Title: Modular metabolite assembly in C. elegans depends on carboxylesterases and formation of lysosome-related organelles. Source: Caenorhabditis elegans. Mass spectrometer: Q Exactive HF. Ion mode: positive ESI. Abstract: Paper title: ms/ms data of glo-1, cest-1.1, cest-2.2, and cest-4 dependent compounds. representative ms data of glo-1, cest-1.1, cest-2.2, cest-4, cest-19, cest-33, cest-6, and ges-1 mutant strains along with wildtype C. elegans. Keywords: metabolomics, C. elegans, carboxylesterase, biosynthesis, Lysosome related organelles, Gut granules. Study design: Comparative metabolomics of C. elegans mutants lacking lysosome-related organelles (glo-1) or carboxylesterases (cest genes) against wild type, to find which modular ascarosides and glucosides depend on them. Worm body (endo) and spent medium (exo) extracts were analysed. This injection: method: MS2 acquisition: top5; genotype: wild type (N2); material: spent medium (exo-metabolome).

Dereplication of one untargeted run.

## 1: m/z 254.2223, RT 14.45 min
++++ (60-100%): m/z 85.0765 [C4H9N2+]
+++ (25-60%): m/z 254.2226 [precursor]
++ (5-25%): m/z 142.1590 [C9H20N+], 70.0657 [C4H8N+], 131.0814, 130.0977 [C5H12N3O+]
Assignment: Tentative composition C14H28N3O+. Class: Carboxylic acids and derivatives. Confidence 0.61.

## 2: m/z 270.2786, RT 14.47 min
++++ (60-100%): m/z 252.2684 [C17H34N+]
+++ (25-60%): m/z 140.0705, 95.0859 [C7H11+]
++ (5-25%): m/z 128.0706, 69.0705 [C5H9+], 81.0703 [C6H9+], 83.0860 [C6H11+], 109.1013 [C8H13+], 97.1019 [C7H13+], 70.0661 [C4H8N+]
Assignment: Likely formula C17H35NO ([M+H]+, ion C17H36NO+). Confidence 0.93.

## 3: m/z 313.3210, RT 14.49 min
++++ (60-100%): m/z 86.0970 [C5H12N+]
+++ (25-60%): m/z 313.3207 [precursor], 296.2948 [C19H38NO+]
++ (5-25%): m/z 103.1232 [C5H15N2+], 57.0706 [C4H9+], 95.0860 [C7H11+], 69.0704 [C5H9+], 81.0705 [C6H9+]
+ (0-5%): m/z 109.1016 [C8H13+], 211.2058 [C14H27O+]
Assignment: C19H40N2O, [M+H]+, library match (level 2). SMILES CCCCCCCCCCCCCC(=O)NCCCCCN Chain, branch and double-bond positions are not determined.

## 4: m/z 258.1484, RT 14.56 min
++++ (60-100%): m/z 258.1486 [precursor], 212.1434 [C15H18N+]
+++ (25-60%): m/z 156.0809 [C11H10N+], 240.2685
++ (5-25%): m/z 144.0809 [C10H10N+], 143.0731 [C10H9N+•], 202.0862 [C12H12NO2+], 69.0706 [C5H9+], 170.0964 [C12H12N+]
Assignment: Likely formula C16H19NO2 ([M+H]+, ion C16H20NO2+). Confidence 0.96.
Structure candidates for C16H19NO2 [M+H]+, most likely first: 0.15 4-methyl-2-(naphthalen-2-ylamino)pentanoic acid, CC(C)CC(Nc1ccc2ccccc2c1)C(=O)O; 0.85 none of these

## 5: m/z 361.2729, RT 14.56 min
++++ (60-100%): m/z 67.0549 [C5H7+], 95.0859 [C7H11+], 93.0703 [C7H9+], 81.0704 [C6H9+]
+++ (25-60%): m/z 79.0547 [C6H7+], 105.0701 [C8H9+], 107.0860 [C8H11+], 119.0857 [C9H11+], 91.0546 [C7H7+], 361.2780 [precursor]
Assignment: Composition C23H37O3+; not identified further. Confidence 1.00.

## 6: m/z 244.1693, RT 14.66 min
++++ (60-100%): m/z 244.1695 [precursor]
+++ (25-60%): m/z 146.0600 [C9H8NO+]
++ (5-25%): m/z 160.0755 [C10H10NO+], 134.0601 [C8H8NO+], 81.0704 [C6H9+], 132.0807 [C9H10N+], 226.1594 [C16H20N+], 132.0444 [C8H6NO+], 57.0708 [C4H9+], 67.0549 [C5H7+]
Assignment: Composition C16H22NO+; not identified further. Confidence 0.99.

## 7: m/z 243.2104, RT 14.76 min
++++ (60-100%): m/z 243.2107 [precursor]
++ (5-25%): m/z 187.1482 [C14H19+], 201.1640 [C15H21+], 173.1326 [C13H17+], 159.1167 [C12H15+], 145.1013 [C11H13+], 147.1172 [C11H15+]
+ (0-5%): m/z 133.1013 [C10H13+], 121.1013 [C9H13+], 135.1171 [C10H15+]
Assignment: Composition C18H27+; not identified further. Confidence 1.00.
Structure candidates, most likely first: 0.06 CC(=CCO)C1=CC2=C(CCCC1)CCCC2(C)C as [M+H-H2O]+; 0.04 CC1=CCC2(O)C(C)(C)C3CC1C2(C)CC3=C(C)C as [M+H-H2O]+; 0.03 C=C1C=C2CCC3CCCC2(C3C)C2C1C2(C)C as [M+H]+; 0.87 none of these

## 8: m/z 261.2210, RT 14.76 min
++++ (60-100%): m/z 203.1794 [C15H23+]
+++ (25-60%): m/z 243.2108 [C18H27+], 261.2212 [precursor], 133.1013 [C10H13+], 121.1015 [C9H13+], 95.0860 [C7H11+], 109.1015 [C8H13+]
++ (5-25%): m/z 147.1171 [C11H15+], 161.1326 [C12H17+], 93.0703 [C7H9+]
Assignment: Composition C18H29O+; not identified further. Confidence 1.00.

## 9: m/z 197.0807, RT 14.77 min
++++ (60-100%): m/z 197.0810 [precursor]
+++ (25-60%): m/z 151.0754 [C9H11O2+], 154.0625 [C8H10O3+•], 169.0862 [C9H13O3+]
++ (5-25%): m/z 182.0576 [C9H10O4+•], 113.9642, 137.0598 [C8H9O2+], 186.0294, 114.9664
+ (0-5%): m/z 123.0808 [C8H11O+]
Assignment: Likely formula C10H12O4 ([M+H]+, ion C10H13O4+). Confidence 0.95.
Structure candidates for C10H12O4 [M+H]+, most likely first: 0.07 2,6-dimethoxy-3,5-dimethylcyclohexa-2,5-diene-1,4-dione, COC1=C(C)C(=O)C(C)=C(OC)C1=O; 0.05 Aurantiogliocladin, COC1=C(OC)C(=O)C(C)=C(C)C1=O; 0.04 4,5-dimethoxy-3,6-dimethylcyclohexa-3,5-diene-1,2-dione, COC1=C(C)C(=O)C(=O)C(C)=C1OC; 0.84 none of these

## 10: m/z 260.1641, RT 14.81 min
++++ (60-100%): m/z 111.0444 [C6H7O2+]
+++ (25-60%): m/z 94.0656 [C6H8N+]
++ (5-25%): m/z 204.1021 [C12H14NO2+], 186.0912 [C12H12NO+], 146.0602 [C9H8NO+], 260.1641 [precursor], 158.0967 [C11H12N+]
Assignment: Likely formula C16H21NO2 ([M+H]+, ion C16H22NO2+). Confidence 0.88.

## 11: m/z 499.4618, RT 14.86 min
++++ (60-100%): m/z 499.4622 [precursor]
+++ (25-60%): m/z 86.0970 [C5H12N+], 396.3631 [C28H46N+]
++ (5-25%): m/z 81.0704 [C6H9+], 69.0706 [C5H9+], 124.1124 [C8H14N+], 95.0863 [C7H11+], 414.3747 [C28H48NO+], 58.0660 [C3H8N+], 167.1546 [C10H19N2+]
Assignment: Composition C33H59N2O+; not identified further. Confidence 0.94.

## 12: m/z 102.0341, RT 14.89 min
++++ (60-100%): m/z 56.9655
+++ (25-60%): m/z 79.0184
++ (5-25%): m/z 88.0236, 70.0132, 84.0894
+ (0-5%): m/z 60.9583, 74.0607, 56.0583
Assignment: Not annotated.

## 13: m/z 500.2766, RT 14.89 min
++++ (60-100%): m/z 62.0607 [C2H8NO+]
+++ (25-60%): m/z 81.0704 [C6H9+], 359.2575, 93.0703 [C7H9+], 119.0859 [C9H11+], 67.0548 [C5H7+], 79.0548 [C6H7+], 91.0546 [C7H7+], 95.0859 [C7H11+], 131.0856 [C10H11+]
Assignment: [M+H]+ of LPE 20:5, C25H42NO7P (rule-based lipid annotation).

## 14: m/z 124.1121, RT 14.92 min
++++ (60-100%): m/z 124.1122 [precursor]
++ (5-25%): m/z 79.0548 [C6H7+], 107.0859 [C8H11+], 81.0704 [C6H9+], 67.0549 [C5H7+], 82.0657 [C5H8N+], 96.0448
+ (0-5%): m/z 82.0738, 58.0658 [C3H8N+], 81.0148
Assignment: Composition C8H14N+; not identified further. Confidence 0.95.

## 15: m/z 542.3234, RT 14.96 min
++++ (60-100%): m/z 184.0732 [C5H15NO4P+], 104.1073 [C5H14NO+]
++ (5-25%): m/z 86.0969 [C5H12N+]
Assignment: Level 3: LPC 20:5 | C28H48NO7P | [M+H]+. Double-bond position and branching are not determined.

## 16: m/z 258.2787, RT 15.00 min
++++ (60-100%): m/z 240.2684 [C16H34N+]
++ (5-25%): m/z 97.1014 [C7H13+], 83.0860 [C6H11+], 69.0705 [C5H9+], 57.0706 [C4H9+], 71.0862 [C5H11+]
+ (0-5%): m/z 55.0549 [C4H7+], 85.1016 [C6H13+], 258.2797 [precursor], 111.1170 [C8H15+]
Assignment: Likely formula C16H35NO ([M+H]+, ion C16H36NO+). Confidence 0.97.
Structure candidates for C16H35NO [M+H]+, most likely first: 0.22 1-aminohexadecan-2-ol, CCCCCCCCCCCCCCC(O)CN; 0.03 CCCCCCCCCCCCC(O)CCCN (in silico); 0.75 none of these

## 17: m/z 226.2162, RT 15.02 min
++++ (60-100%): m/z 69.0705 [C5H9+], 226.2165 [precursor]
+++ (25-60%): m/z 83.0862 [C6H11+], 97.1017 [C7H13+], 111.1171 [C8H15+], 191.1795 [C14H23+], 135.1169, 100.0762 [C5H10NO+], 114.0916 [C6H12NO+], 57.0706 [C4H9+]
Assignment: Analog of FA 18:1 amide; mass difference -56.0626, -C4H8. Ion C14H28NO+, neutral C14H27NO. Most simply C4H8 fewer (shorter chain), position undetermined.

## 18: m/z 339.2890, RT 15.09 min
++++ (60-100%): m/z 69.0705 [C5H9+], 83.0861 [C6H11+], 95.0859 [C7H11+], 97.1015 [C7H13+], 81.0704 [C6H9+]
+++ (25-60%): m/z 339.2892 [precursor], 57.0342 [C3H5O+], 55.0549 [C4H7+], 57.0706 [C4H9+], 67.0549 [C5H7+]
Assignment: Composition C21H39O3+; not identified further. Confidence 1.00.

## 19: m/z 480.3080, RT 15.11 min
++++ (60-100%): m/z 339.2892
++ (5-25%): m/z 95.0859 [C7H11+], 69.0705 [C5H9+], 83.0860 [C6H11+], 81.0704 [C6H9+], 97.1015 [C7H13+], 109.1015 [C8H13+], 121.1013 [C9H13+], 135.1168 [C10H15+], 57.0706 [C4H9+]
Assignment: Level 3: LPE 18:1 | C23H46NO7P | [M+H]+. The chain is known only by its carbons and double bonds.

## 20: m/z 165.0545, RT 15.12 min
++++ (60-100%): m/z 165.0546 [precursor]
+++ (25-60%): m/z 123.0442 [C7H7O2+]
++ (5-25%): m/z 137.0596 [C8H9O2+]
+ (0-5%): m/z 109.1015, 124.0394, 81.0704 [C6H9+], 109.0651 [C7H9O+], 95.0857
Assignment: Composition C9H9O3+; not identified further. Confidence 1.00.

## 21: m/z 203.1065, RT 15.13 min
++++ (60-100%): m/z 203.1065 [precursor]
+++ (25-60%): m/z 161.0961 [C11H13O+]
++ (5-25%): m/z 185.0961 [C13H13O+], 175.1113 [C12H15O+]
+ (0-5%): m/z 175.0753 [C11H11O2+], 121.0649 [C8H9O+], 174.0676, 111.9683, 147.0805 [C10H11O+], 133.1012 [C10H13+]
Assignment: Composition C13H15O2+; not identified further. Confidence 0.97.

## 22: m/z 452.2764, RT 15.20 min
++++ (60-100%): m/z 311.2583 [C19H35O3+]
++ (5-25%): m/z 62.0608 [C2H8NO+], 92.0377, 81.0703 [C6H9+], 319.8582, 51.0799
Assignment: [M+H]+ of LPE 16:1, C21H42NO7P (rule-based lipid annotation). Double-bond position and branching are not determined.

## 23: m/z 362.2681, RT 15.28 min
++++ (60-100%): m/z 62.0607 [C2H8NO+]
+++ (25-60%): m/z 81.0706 [C6H9+], 67.0549 [C5H7+], 93.0703 [C7H9+], 131.0856 [C10H11+]
++ (5-25%): m/z 79.0547 [C6H7+], 117.0702 [C9H9+], 145.1012 [C11H13+], 88.0398 [C3H6NO2+], 91.0547 [C7H7+]
Assignment: Composition C22H36NO3+; not identified further. Confidence 1.00.

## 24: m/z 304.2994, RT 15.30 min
++++ (60-100%): m/z 304.2997 [precursor]
+++ (25-60%): m/z 91.0546 [C7H7+], 212.2372 [C14H30N+]
++ (5-25%): m/z 58.0659 [C3H8N+]
Assignment: [M]+ of C21H38N: Benzododecinium, CCCCCCCCCCCC[N+](C)(C)Cc1ccccc1, or an isomer much like it. Confidence 0.95.
Structure candidates for C21H38N [M]+, most likely first: 0.48 Benzododecinium, CCCCCCCCCCCC[N+](C)(C)Cc1ccccc1; 0.52 none of these

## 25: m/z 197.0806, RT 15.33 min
++++ (60-100%): m/z 197.0808 [precursor]
+++ (25-60%): m/z 169.0858 [C9H13O3+], 151.0752 [C9H11O2+], 154.0623 [C8H10O3+•]
++ (5-25%): m/z 182.0575 [C9H10O4+•], 113.9641, 114.9666, 137.0596 [C8H9O2+]
+ (0-5%): m/z 123.0803 [C8H11O+], 95.0857 [C7H11+]
Assignment: Likely formula C10H12O4 ([M+H]+, ion C10H13O4+). Confidence 0.96.
Structure candidates for C10H12O4 [M+H]+, most likely first: 0.07 2,6-dimethoxy-3,5-dimethylcyclohexa-2,5-diene-1,4-dione, COC1=C(C)C(=O)C(C)=C(OC)C1=O; 0.05 Aurantiogliocladin, COC1=C(OC)C(=O)C(C)=C(C)C1=O; 0.04 4,5-dimethoxy-3,6-dimethylcyclohexa-3,5-diene-1,2-dione, COC1=C(C)C(=O)C(=O)C(C)=C1OC; 0.84 none of these

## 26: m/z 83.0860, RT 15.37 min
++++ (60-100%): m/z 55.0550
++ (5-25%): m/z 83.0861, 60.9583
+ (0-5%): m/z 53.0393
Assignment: No confident match or formula.

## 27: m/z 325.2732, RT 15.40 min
++++ (60-100%): m/z 69.0705 [C5H9+], 83.0861 [C6H11+], 325.2736 [precursor], 95.0860 [C7H11+], 81.0704 [C6H9+]
+++ (25-60%): m/z 97.1016 [C7H13+], 57.0343 [C3H5O+], 67.0549 [C5H7+], 55.0550 [C4H7+], 135.1171 [C10H15+]
Assignment: Likely formula C20H38O4 ([M+H-H2O]+, ion C20H37O3+). Confidence 0.91.

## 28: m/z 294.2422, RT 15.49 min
++++ (60-100%): m/z 62.0608 [C2H8NO+]
+++ (25-60%): m/z 233.1899 [C16H25O+]
++ (5-25%): m/z 191.1792 [C14H23+], 215.1794 [C16H23+], 121.1015 [C9H13+], 149.1323 [C11H17+], 81.0703 [C6H9+], 93.0702 [C7H9+], 294.2421 [precursor], 135.1169 [C10H15+]
Assignment: [M+H]+ of NAE 16:3, C18H31NO2 (rule-based lipid annotation). The chain is known only by its carbons and double bonds.

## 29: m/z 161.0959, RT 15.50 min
++++ (60-100%): m/z 161.0960 [precursor], 133.0649 [C9H9O+]
++ (5-25%): m/z 119.0858 [C9H11+], 133.1010 [C10H13+], 105.0701 [C8H9+], 119.9574
+ (0-5%): m/z 78.9309, 91.0552 [C7H7+]
Assignment: Composition C11H13O+; not identified further. Confidence 1.00.

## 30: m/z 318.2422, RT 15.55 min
++++ (60-100%): m/z 62.0608 [C2H8NO+]
+++ (25-60%): m/z 215.1795 [C16H23+], 257.1899 [C18H25O+]
++ (5-25%): m/z 318.2431 [precursor], 173.1326 [C13H17+], 239.1796 [C18H23+], 145.1013 [C11H13+], 131.0858 [C10H11+], 159.1168 [C12H15+], 133.1013 [C10H13+]
Assignment: [M+H]+ of NAE 18:5, C20H31NO2 (rule-based lipid annotation).

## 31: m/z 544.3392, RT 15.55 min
++++ (60-100%): m/z 184.0733 [C5H15NO4P+], 104.1073 [C5H14NO+]
++ (5-25%): m/z 86.0969 [C5H12N+]
Assignment: [M+H]+ of LPC 20:4, C28H50NO7P (rule-based lipid annotation). The chain is known only by its carbons and double bonds.

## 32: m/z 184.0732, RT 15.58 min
++++ (60-100%): m/z 184.0733 [precursor]
+++ (25-60%): m/z 86.0969 [C5H12N+], 124.9999 [C2H6O4P+]
++ (5-25%): m/z 60.0814 [C3H10N+]
+ (0-5%): m/z 60.9584, 115.9642, 172.0523
Assignment: Composition C5H15NO4P+; not identified further. Possibly formed in the source. Confidence 1.00.

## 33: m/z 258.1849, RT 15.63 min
++++ (60-100%): m/z 258.1851 [precursor]
+++ (25-60%): m/z 146.0601 [C9H8NO+]
++ (5-25%): m/z 160.0755 [C10H10NO+], 134.0602 [C8H8NO+], 240.1743, 132.0809 [C9H10N+], 69.0705 [C5H9+], 81.0704 [C6H9+], 132.0445 [C8H6NO+], 95.0859 [C7H11+]
Assignment: Composition C17H24NO+; not identified further. Confidence 0.96.
Structure candidates for C17H25NO2 [M+H-H2O]+, most likely first: 0.09 Citronellyl anthranilate, CC(C)=CCCC(C)CCOC(=O)c1ccccc1N; 0.03 CCCCCC=CCCCNc1ccccc1C(=O)O (in silico); 0.88 none of these

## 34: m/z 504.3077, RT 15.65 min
++++ (60-100%): m/z 363.2892 [C23H39O3+]
+++ (25-60%): m/z 95.0860 [C7H11+], 81.0705 [C6H9+], 67.0549 [C5H7+]
++ (5-25%): m/z 93.0704 [C7H9+], 109.1014 [C8H13+], 121.1014 [C9H13+], 69.0706 [C5H9+], 79.0548 [C6H7+], 107.0863 [C8H11+]
Assignment: Fragments are those of a lysophosphatidylethanolamine. Mass fits LPE 20:3, C25H46NO7P, as [M+H]+. Double-bond position and branching are not determined.

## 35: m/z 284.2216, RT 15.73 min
++++ (60-100%): m/z 140.0705 [C7H10NO2+], 284.2214 [precursor]
+++ (25-60%): m/z 128.0707 [C6H10NO2+]
++ (5-25%): m/z 266.2115 [C16H28NO2+], 240.2688, 83.0859 [C6H11+], 156.1745 [C10H22N+], 69.0705 [C5H9+], 206.1906 [C14H24N+]
+ (0-5%): m/z 97.1017 [C7H13+]
Assignment: Composition C16H30NO3+; not identified further. Confidence 1.00.

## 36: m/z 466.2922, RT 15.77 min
++++ (60-100%): m/z 325.2735
++ (5-25%): m/z 69.0705 [C5H9+], 83.0860 [C6H11+], 95.0859 [C7H11+], 81.0704 [C6H9+], 97.1015 [C7H13+], 121.1014 [C9H13+], 135.1170 [C10H15+], 109.1015 [C8H13+], 67.0548 [C5H7+]
Assignment: [M+H]+ of LPE 17:1, C22H44NO7P (rule-based lipid annotation).

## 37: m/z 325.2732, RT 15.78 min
++++ (60-100%): m/z 69.0705 [C5H9+], 83.0860 [C6H11+], 325.2737 [precursor], 81.0704 [C6H9+], 95.0859 [C7H11+]
+++ (25-60%): m/z 97.1015 [C7H13+], 57.0342 [C3H5O+], 121.1014 [C9H13+], 55.0550 [C4H7+], 57.0706 [C4H9+]
Assignment: Composition C20H37O3+; not identified further. Confidence 1.00. Co-elutes with 36, which gives this ion as a fragment: possibly formed in the source.

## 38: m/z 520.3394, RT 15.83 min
++++ (60-100%): m/z 184.0733 [C5H15NO4P+], 104.1073 [C5H14NO+]
++ (5-25%): m/z 86.0969 [C5H12N+]
Assignment: LPC 18:2, C26H50NO7P, [M+H]+; lysophosphatidylcholine by its class-specific fragments. The chain is known only by its carbons and double bonds.
